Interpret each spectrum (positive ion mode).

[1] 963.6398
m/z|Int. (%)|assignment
341.305|28|C21H41O3+
342.307|9|
421.272|4|
422.275|5|
464.315|16|
465.312|5|
482.326|100|
483.329|24|
484.333|9|
504.318|4|
Result: Composition C46H97N2O14P2+; not identified further. RT 431 s.

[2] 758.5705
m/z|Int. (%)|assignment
110.071|6|
130.951|7|
135.001|7|
141.109|7|
145.089|8|
145.106|7|
162.046|8|
169.135|6|
184.073|100|C5H15NO4P+
200.859|7|
213.096|10|
242.146|7|
256.127|6|
260.129|7|C15H18NO3+
366.250|8|
372.232|7|
396.206|6|
423.046|6|
437.218|7|
469.266|7|
508.922|9|
524.225|8|
526.011|6|
577.220|7|
608.388|6|
672.872|6|
697.466|6|
758.574|10|C42H81NO8P+ precursor
Result: PC 34:2, C42H80NO8P, [M+H]+; phosphatidylcholine by its class-specific fragments. RT 347 s.

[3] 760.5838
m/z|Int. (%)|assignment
94.063|14|
101.072|30|
101.104|17|
135.001|17|
162.047|18|
184.074|100|C5H15NO4P+
206.894|14|
218.140|13|
233.736|14|
256.812|16|
258.807|14|
327.998|13|
352.896|22|
354.901|25|
411.781|15|
420.883|17|
422.883|13|
450.861|14|
489.770|13|
498.913|17|
507.100|13|
631.903|15|
691.529|14|C38H76O8P+ loss of C4H7N
692.533|21|
697.013|15|
705.500|23|
746.470|13|
760.594|47|
Result: Fragments are those of a phosphatidylcholine. Mass fits PC 34:1, C42H82NO8P, as [M+H]+. RT 775 s.

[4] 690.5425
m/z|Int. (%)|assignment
81.068|11|
86.096|10|C5H12N+
97.100|8|C7H13+
98.982|8|
125.012|9|
140.069|7|
177.093|7|
184.073|100|C5H15NO4P+
185.072|8|
194.876|4|
259.178|7|
268.888|8|
282.907|8|
333.141|7|
350.242|6|
359.299|6|
359.850|5|
480.365|5|
507.328|8|
550.561|8|
551.484|5|
598.325|5|
601.309|7|
623.322|6|
645.583|6|
647.246|7|
651.582|8|
690.538|14|C38H77NO7P+ precursor
Result: ether phosphatidylcholine; PC O-30:1; C38H76NO7P; [M+H]+. RT 551 s.

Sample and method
Source: Homo sapiens
Instrument: maXis
Study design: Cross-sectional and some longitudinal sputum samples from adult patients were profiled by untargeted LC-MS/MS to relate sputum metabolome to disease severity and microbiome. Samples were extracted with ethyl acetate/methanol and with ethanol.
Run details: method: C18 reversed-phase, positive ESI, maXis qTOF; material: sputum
Dataset: Cross Sectional CF Sputum Samples
Keywords: cystic fibrosis, sputum
